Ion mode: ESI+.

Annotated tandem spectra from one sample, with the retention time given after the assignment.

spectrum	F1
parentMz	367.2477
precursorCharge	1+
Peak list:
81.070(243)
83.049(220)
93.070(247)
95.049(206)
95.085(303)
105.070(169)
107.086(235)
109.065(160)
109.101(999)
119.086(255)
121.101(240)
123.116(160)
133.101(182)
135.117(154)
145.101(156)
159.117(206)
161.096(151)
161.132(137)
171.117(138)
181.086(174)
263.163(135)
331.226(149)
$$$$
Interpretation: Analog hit: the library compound | CC1CCC2(CO)C(C(=O)O)=CCCC2C1(C)CCC(CO)CCO | [M+H-H2O]+ | delta +30.0106 | +CH2O. 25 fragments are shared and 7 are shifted. Ion formula C21H35O5+. The link is tentative. Observed at 9.7 min.
Peaks:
  331.226: C21H31O3+
  171.117: C13H15+
  161.132: C12H17+
  161.096: C11H13O+
  159.117: C12H15+
  135.117: C10H15+
  123.116: C9H15+
  119.086: C9H11+
  109.101: C8H13+
  109.065: C7H9O+
  107.086: C8H11+
  105.070: C8H9+
  95.085: C7H11+
  93.070: C7H9+
  83.049: C5H7O+
  81.070: C6H9+

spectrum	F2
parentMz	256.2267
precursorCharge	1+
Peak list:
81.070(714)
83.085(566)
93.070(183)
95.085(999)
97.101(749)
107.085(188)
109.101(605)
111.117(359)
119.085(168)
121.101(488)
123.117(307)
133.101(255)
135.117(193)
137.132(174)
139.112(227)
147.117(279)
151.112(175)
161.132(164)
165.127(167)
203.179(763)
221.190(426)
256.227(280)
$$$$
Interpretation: The ion is C15H30NO2+. Observed at 10.1 min.
Peaks:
  256.227: C15H30NO2+ (precursor)
  221.190: C15H25O+
  203.179: C15H23+
  161.132: C12H17+
  139.112: C9H15O+
  137.132: C10H17+
  135.117: C10H15+
  123.117: C9H15+
  119.085: C9H11+
  111.117: C8H15+
  109.101: C8H13+
  107.085: C8H11+
  97.101: C7H13+
  95.085: C7H11+
  93.070: C7H9+
  83.085: C6H11+
  81.070: C6H9+

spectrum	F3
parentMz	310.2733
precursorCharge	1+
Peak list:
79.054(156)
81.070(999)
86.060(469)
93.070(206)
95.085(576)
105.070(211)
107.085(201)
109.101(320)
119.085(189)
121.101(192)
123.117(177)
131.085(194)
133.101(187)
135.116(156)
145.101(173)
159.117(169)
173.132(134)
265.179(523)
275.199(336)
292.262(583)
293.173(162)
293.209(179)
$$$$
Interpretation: The ion is C19H36NO2+. Observed at 9.7 min.
Peaks:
  292.262: C19H34NO+
  159.117: C12H15+
  135.116: C10H15+
  131.085: C10H11+
  123.117: C9H15+
  119.085: C9H11+
  109.101: C8H13+
  107.085: C8H11+
  105.070: C8H9+
  95.085: C7H11+
  93.070: C7H9+
  86.060: C4H8NO+
  81.070: C6H9+
  79.054: C6H7+

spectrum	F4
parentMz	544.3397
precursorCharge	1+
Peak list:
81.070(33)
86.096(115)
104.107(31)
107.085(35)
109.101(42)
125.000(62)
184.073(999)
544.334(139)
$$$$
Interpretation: [M+H]+ of LPC 20:4, C28H50NO7P (rule-based lipid annotation). Observed at 9.9 min.
Peaks:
  544.334: C28H51NO7P+ (precursor)
  184.073: C5H15NO4P+
  125.000: C2H6O4P+
  109.101: C8H13+
  86.096: C5H12N+

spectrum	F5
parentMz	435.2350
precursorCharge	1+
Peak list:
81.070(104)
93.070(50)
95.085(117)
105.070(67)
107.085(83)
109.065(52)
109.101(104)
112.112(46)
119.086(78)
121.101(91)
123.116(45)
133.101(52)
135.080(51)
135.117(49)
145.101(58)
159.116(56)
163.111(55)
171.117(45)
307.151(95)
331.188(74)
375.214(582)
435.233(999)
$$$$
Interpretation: C22H36NaO7+; most likely C22H36O7 as [M+Na]+. No structure assigned. Likely class: Prenol lipids. Observed at 9.8 min.
Peaks:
  435.233: C22H36NaO7+ (precursor)
  375.214: C20H32NaO5+
  331.188: C18H28NaO4+
  307.151: C15H24NaO5+
  171.117: C13H15+
  163.111: C11H15O+
  159.116: C12H15+
  135.117: C10H15+
  135.080: C9H11O+
  123.116: C9H15+
  119.086: C9H11+
  109.101: C8H13+
  109.065: C7H9O+
  107.085: C8H11+
  105.070: C8H9+
  95.085: C7H11+
  93.070: C7H9+
  81.070: C6H9+

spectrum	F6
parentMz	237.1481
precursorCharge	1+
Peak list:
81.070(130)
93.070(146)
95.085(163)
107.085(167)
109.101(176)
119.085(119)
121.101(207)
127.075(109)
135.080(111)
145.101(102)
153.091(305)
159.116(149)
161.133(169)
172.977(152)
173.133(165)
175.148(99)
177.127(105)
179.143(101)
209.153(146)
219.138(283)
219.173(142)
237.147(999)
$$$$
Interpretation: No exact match. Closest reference: 6-Oxocativic acid, CC1=CC(=O)C2C(C)(C)CCCC2(C)C1CCC(C)CC(=O)O ([M+H]+ 321.2424), shifted by -84.0939 (-C6H12). 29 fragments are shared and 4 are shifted. Ion C14H21O3+, neutral C14H20O3. The link is tentative. Observed at 9.9 min.
Peaks:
  237.147: C14H21O3+ (precursor)
  219.138: C14H19O2+
  179.143: C12H19O+
  177.127: C12H17O+
  175.148: C13H19+
  173.133: C13H17+
  161.133: C12H17+
  159.116: C12H15+
  135.080: C9H11O+
  119.085: C9H11+
  109.101: C8H13+
  107.085: C8H11+
  95.085: C7H11+
  93.070: C7H9+
  81.070: C6H9+

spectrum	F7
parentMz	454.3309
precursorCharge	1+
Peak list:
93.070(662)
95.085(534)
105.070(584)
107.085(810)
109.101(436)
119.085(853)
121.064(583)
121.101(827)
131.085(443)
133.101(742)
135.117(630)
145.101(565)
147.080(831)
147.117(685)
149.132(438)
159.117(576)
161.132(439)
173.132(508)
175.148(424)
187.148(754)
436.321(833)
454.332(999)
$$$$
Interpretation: The ion is best explained as C29H44NO3+. Observed at 9.3 min.
Peaks:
  454.332: C29H44NO3+ (precursor)
  436.321: C29H42NO2+
  187.148: C14H19+
  175.148: C13H19+
  173.132: C13H17+
  161.132: C12H17+
  159.117: C12H15+
  149.132: C11H17+
  147.117: C11H15+
  147.080: C10H11O+
  135.117: C10H15+
  131.085: C10H11+
  121.064: C8H9O+
  119.085: C9H11+
  109.101: C8H13+
  107.085: C8H11+
  105.070: C8H9+
  95.085: C7H11+
  93.070: C7H9+

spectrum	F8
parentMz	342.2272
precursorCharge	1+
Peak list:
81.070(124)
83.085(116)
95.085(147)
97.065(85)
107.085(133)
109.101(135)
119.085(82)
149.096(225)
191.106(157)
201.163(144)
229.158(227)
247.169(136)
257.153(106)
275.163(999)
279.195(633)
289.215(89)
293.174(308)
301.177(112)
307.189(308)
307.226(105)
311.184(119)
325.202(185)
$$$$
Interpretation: The ion is C18H32NO5+. Observed at 10.0 min.
Peaks:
  325.202: C18H29O5+
  311.184: C17H27O5+
  307.189: C18H27O4+
  293.174: C17H25O4+
  279.195: C17H27O3+
  275.163: C17H23O3+
  257.153: C17H21O2+
  247.169: C16H23O2+
  229.158: C16H21O+
  201.163: C15H21+
  149.096: C10H13O+
  119.085: C9H11+
  109.101: C8H13+
  107.085: C8H11+
  97.065: C6H9O+
  95.085: C7H11+
  83.085: C6H11+
  81.070: C6H9+

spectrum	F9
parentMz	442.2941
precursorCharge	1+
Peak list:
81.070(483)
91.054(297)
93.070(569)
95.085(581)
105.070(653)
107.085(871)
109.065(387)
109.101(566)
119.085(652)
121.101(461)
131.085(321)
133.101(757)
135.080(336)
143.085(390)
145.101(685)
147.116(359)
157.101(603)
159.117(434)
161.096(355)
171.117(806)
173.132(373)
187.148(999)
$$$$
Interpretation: The ion is C27H40NO4+. Observed at 9.3 min.
Peaks:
  187.148: C14H19+
  173.132: C13H17+
  171.117: C13H15+
  161.096: C11H13O+
  159.117: C12H15+
  157.101: C12H13+
  147.116: C11H15+
  143.085: C11H11+
  135.080: C9H11O+
  131.085: C10H11+
  119.085: C9H11+
  109.101: C8H13+
  109.065: C7H9O+
  107.085: C8H11+
  105.070: C8H9+
  95.085: C7H11+
  93.070: C7H9+
  91.054: C7H7+
  81.070: C6H9+

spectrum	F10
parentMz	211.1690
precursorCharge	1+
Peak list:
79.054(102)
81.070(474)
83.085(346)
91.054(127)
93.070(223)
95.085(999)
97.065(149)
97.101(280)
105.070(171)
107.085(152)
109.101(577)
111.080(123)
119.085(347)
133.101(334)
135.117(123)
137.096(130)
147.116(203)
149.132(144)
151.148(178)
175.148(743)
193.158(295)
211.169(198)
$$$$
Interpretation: Level 3: related to the [M+H-H2O]+ ion of 3-hydroxylauric acid, CCCCCCCCCC(O)CC(=O)O, with +C (+12.0000 Da). 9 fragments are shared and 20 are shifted. That gives C13H23O2+. The formula is firmer than the structure. Observed at 9.3 min.
Peaks:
  211.169: C13H23O2+ (precursor)
  193.158: C13H21O+
  175.148: C13H19+
  151.148: C11H19+
  149.132: C11H17+
  147.116: C11H15+
  137.096: C9H13O+
  135.117: C10H15+
  111.080: C7H11O+
  109.101: C8H13+
  107.085: C8H11+
  105.070: C8H9+
  97.101: C7H13+
  97.065: C6H9O+
  95.085: C7H11+
  93.070: C7H9+
  91.054: C7H7+
  83.085: C6H11+
  81.070: C6H9+
  79.054: C6H7+

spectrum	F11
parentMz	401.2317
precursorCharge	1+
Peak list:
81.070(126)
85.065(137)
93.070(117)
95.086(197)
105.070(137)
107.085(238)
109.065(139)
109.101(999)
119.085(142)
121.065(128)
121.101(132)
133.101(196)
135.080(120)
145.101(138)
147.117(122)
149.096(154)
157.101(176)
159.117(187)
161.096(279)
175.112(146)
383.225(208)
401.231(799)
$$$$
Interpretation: The ion is C24H33O5+. Observed at 8.8 min.
Peaks:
  401.231: C24H33O5+ (precursor)
  175.112: C12H15O+
  161.096: C11H13O+
  159.117: C12H15+
  157.101: C12H13+
  149.096: C10H13O+
  147.117: C11H15+
  135.080: C9H11O+
  121.065: C8H9O+
  119.085: C9H11+
  109.101: C8H13+
  109.065: C7H9O+
  107.085: C8H11+
  105.070: C8H9+
  95.086: C7H11+
  93.070: C7H9+
  85.065: C5H9O+
  81.070: C6H9+

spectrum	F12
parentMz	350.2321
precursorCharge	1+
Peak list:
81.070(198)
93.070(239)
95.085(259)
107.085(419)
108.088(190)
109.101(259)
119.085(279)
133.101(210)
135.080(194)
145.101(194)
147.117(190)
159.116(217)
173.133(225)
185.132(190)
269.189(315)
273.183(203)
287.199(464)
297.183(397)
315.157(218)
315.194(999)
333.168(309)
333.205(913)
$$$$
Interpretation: The ion is C20H32NO4+. Observed at 9.4 min.
Peaks:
  333.205: C20H29O4+
  315.194: C20H27O3+
  297.183: C20H25O2+
  287.199: C19H27O2+
  273.183: C18H25O2+
  269.189: C19H25O+
  185.132: C14H17+
  173.133: C13H17+
  159.116: C12H15+
  147.117: C11H15+
  135.080: C9H11O+
  119.085: C9H11+
  109.101: C8H13+
  107.085: C8H11+
  95.085: C7H11+
  93.070: C7H9+
  81.070: C6H9+

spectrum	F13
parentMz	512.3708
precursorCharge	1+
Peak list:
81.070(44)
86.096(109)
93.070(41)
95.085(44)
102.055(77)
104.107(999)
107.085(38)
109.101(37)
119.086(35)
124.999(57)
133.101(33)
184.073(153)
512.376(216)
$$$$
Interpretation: The ion is C25H55NO7P+. Observed at 10.2 min.
Peaks:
  184.073: C5H15NO4P+
  124.999: C2H6O4P+
  104.107: C5H14NO+
  102.055: C4H8NO2+
  95.085: C7H11+
  93.070: C7H9+
  86.096: C5H12N+
  81.070: C6H9+

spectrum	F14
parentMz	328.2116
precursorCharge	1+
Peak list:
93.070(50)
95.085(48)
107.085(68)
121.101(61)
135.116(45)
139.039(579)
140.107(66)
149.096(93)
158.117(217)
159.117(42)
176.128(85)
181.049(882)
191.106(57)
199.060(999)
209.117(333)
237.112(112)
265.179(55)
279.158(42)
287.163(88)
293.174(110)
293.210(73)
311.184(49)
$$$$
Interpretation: The ion is C17H30NO5+. Observed at 9.2 min.
Peaks:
  311.184: C17H27O5+
  293.174: C17H25O4+
  279.158: C16H23O4+
  265.179: C16H25O3+
  209.117: C12H17O3+
  199.060: C9H11O5+
  176.128: C8H18NO3+
  159.117: C12H15+
  158.117: C8H16NO2+
  149.096: C10H13O+
  139.039: C7H7O3+
  135.116: C10H15+
  107.085: C8H11+
  95.085: C7H11+
  93.070: C7H9+

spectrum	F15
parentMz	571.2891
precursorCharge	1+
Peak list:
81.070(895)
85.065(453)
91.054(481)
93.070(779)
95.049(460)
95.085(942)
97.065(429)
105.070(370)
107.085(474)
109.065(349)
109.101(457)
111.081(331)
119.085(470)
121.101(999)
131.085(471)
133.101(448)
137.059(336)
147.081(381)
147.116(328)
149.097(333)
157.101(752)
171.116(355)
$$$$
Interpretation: The ion is C32H43O9+. Observed at 9.7 min.
Peaks:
  171.116: C13H15+
  157.101: C12H13+
  149.097: C10H13O+
  147.116: C11H15+
  147.081: C10H11O+
  137.059: C8H9O2+
  131.085: C10H11+
  119.085: C9H11+
  111.081: C7H11O+
  109.101: C8H13+
  109.065: C7H9O+
  107.085: C8H11+
  105.070: C8H9+
  97.065: C6H9O+
  95.085: C7H11+
  95.049: C6H7O+
  93.070: C7H9+
  91.054: C7H7+
  85.065: C5H9O+
  81.070: C6H9+

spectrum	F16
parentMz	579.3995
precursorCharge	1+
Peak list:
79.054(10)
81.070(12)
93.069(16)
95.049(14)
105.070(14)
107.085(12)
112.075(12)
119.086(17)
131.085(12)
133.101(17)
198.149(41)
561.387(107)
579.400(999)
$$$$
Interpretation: Formula C32H54N2O7 ([M+H]+), rings plus double bonds: 7. No structure assigned. Observed at 8.4 min.
Peaks:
  579.400: C32H55N2O7+ (precursor)
  561.387: C32H53N2O6+
  198.149: C11H20NO2+
  131.085: C10H11+
  119.086: C9H11+
  112.075: C6H10NO+
  107.085: C8H11+
  105.070: C8H9+
  95.049: C6H7O+
  93.069: C7H9+
  81.070: C6H9+
  79.054: C6H7+

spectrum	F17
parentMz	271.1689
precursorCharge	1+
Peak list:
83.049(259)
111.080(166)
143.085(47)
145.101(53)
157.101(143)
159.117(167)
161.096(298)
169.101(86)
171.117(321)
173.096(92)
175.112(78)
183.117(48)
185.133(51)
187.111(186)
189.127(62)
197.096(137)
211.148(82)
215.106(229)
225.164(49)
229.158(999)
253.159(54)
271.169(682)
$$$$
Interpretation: The ion is C18H23O2+. Observed at 9.2 min.
Peaks:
  271.169: C18H23O2+ (precursor)
  253.159: C18H21O+
  229.158: C16H21O+
  225.164: C17H21+
  215.106: C14H15O2+
  211.148: C16H19+
  197.096: C14H13O+
  189.127: C13H17O+
  187.111: C13H15O+
  185.133: C14H17+
  183.117: C14H15+
  175.112: C12H15O+
  173.096: C12H13O+
  171.117: C13H15+
  169.101: C13H13+
  161.096: C11H13O+
  159.117: C12H15+
  157.101: C12H13+
  143.085: C11H11+
  111.080: C7H11O+
  83.049: C5H7O+

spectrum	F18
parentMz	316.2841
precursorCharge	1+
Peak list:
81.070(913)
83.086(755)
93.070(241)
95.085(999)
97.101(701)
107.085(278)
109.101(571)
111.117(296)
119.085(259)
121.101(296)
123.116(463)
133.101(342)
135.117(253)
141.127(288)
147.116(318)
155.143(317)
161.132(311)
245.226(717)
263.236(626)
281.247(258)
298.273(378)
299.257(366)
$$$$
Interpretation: The ion is C18H38NO3+. Observed at 9.5 min.
Peaks:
  299.257: C18H35O3+
  298.273: C18H36NO2+
  281.247: C18H33O2+
  263.236: C18H31O+
  245.226: C18H29+
  161.132: C12H17+
  155.143: C10H19O+
  147.116: C11H15+
  141.127: C9H17O+
  135.117: C10H15+
  123.116: C9H15+
  119.085: C9H11+
  111.117: C8H15+
  109.101: C8H13+
  107.085: C8H11+
  97.101: C7H13+
  95.085: C7H11+
  93.070: C7H9+
  83.086: C6H11+
  81.070: C6H9+

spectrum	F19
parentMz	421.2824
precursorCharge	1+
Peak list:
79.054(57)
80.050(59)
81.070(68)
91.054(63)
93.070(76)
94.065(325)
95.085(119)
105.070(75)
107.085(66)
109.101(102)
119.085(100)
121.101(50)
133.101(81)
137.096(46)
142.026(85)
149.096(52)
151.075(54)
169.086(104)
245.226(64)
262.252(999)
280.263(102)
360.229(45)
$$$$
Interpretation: C20H42N2O5P+; most likely C20H41N2O5P as [M+H]+. No structure assigned. Likely class: Organic phosphoric acids and derivatives. Observed at 8.7 min.
Chance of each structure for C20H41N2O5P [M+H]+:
  CCCCCCCCCC=CCCC=CC(O)C(N)COP(=O)(O)OCCN (in silico), p=0.16
  something else, p=0.84
Peaks:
  360.229: C18H35NO4P+
  280.263: C18H34NO+
  262.252: C18H32N+
  245.226: C18H29+
  151.075: C9H11O2+
  149.096: C10H13O+
  142.026: C2H9NO4P+
  137.096: C9H13O+
  119.085: C9H11+
  109.101: C8H13+
  107.085: C8H11+
  105.070: C8H9+
  95.085: C7H11+
  94.065: C6H8N+
  93.070: C7H9+
  91.054: C7H7+
  81.070: C6H9+
  80.050: C5H6N+
  79.054: C6H7+

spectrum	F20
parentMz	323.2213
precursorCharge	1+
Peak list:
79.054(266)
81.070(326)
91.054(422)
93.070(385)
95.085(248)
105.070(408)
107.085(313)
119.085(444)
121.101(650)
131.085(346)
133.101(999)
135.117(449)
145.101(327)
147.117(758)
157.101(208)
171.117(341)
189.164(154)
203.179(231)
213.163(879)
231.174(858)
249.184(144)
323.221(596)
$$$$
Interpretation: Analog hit: Dihydrotestosterone | CC12CCC3C(CCC4CC(=O)CCC43C)C1CCC2O | [M+H]+ | delta +31.9898 | +O2. (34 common, 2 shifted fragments) Likely C19H30O4, observed as [M+H]+. The formula is firmer than the structure. Observed at 9.1 min.
Peaks:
  323.221: C19H31O4+ (precursor)
  213.163: C16H21+
  203.179: C15H23+
  189.164: C14H21+
  171.117: C13H15+
  157.101: C12H13+
  147.117: C11H15+
  135.117: C10H15+
  131.085: C10H11+
  119.085: C9H11+
  107.085: C8H11+
  105.070: C8H9+
  95.085: C7H11+
  93.070: C7H9+
  91.054: C7H7+
  81.070: C6H9+
  79.054: C6H7+

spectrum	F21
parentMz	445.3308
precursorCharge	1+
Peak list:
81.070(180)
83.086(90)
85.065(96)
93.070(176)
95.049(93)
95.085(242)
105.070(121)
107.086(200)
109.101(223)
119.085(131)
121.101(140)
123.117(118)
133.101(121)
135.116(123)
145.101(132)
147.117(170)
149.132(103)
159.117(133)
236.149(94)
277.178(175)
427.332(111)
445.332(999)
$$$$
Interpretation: The ion is C28H45O4+. Observed at 9.8 min.
Peaks:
  445.332: C28H45O4+ (precursor)
  277.178: C17H25O3+
  159.117: C12H15+
  149.132: C11H17+
  147.117: C11H15+
  135.116: C10H15+
  123.117: C9H15+
  119.085: C9H11+
  109.101: C8H13+
  107.086: C8H11+
  105.070: C8H9+
  95.085: C7H11+
  95.049: C6H7O+
  93.070: C7H9+
  85.065: C5H9O+
  83.086: C6H11+
  81.070: C6H9+

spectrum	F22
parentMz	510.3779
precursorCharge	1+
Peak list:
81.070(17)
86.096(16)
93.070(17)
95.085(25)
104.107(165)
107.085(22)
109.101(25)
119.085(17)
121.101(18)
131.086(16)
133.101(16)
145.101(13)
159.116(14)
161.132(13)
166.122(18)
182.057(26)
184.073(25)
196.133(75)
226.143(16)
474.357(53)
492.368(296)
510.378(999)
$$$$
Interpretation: The ion is C29H52NO6+. Observed at 9.9 min.
Peaks:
  510.378: C29H52NO6+ (precursor)
  492.368: C29H50NO5+
  474.357: C29H48NO4+
  226.143: C12H20NO3+
  196.133: C11H18NO2+
  166.122: C10H16NO+
  161.132: C12H17+
  159.116: C12H15+
  131.086: C10H11+
  119.085: C9H11+
  109.101: C8H13+
  107.085: C8H11+
  104.107: C5H14NO+
  95.085: C7H11+
  93.070: C7H9+
  86.096: C5H12N+
  81.070: C6H9+

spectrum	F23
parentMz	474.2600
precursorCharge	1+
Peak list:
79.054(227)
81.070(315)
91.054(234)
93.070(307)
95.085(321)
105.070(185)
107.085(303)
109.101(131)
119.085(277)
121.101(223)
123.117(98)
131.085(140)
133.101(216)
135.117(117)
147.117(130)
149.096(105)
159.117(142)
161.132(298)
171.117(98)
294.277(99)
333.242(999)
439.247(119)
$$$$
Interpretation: Level 3: LPE 18:4 | C23H40NO7P | [M+H]+. Double-bond position and branching are not determined. Observed at 9.4 min.
Peaks:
  439.247: C23H38NO5P+•
  333.242: C21H33O3+
  171.117: C13H15+
  161.132: C12H17+
  159.117: C12H15+
  149.096: C10H13O+
  147.117: C11H15+
  135.117: C10H15+
  131.085: C10H11+
  123.117: C9H15+
  119.085: C9H11+
  109.101: C8H13+
  107.085: C8H11+
  105.070: C8H9+
  95.085: C7H11+
  93.070: C7H9+
  91.054: C7H7+
  81.070: C6H9+
  79.054: C6H7+
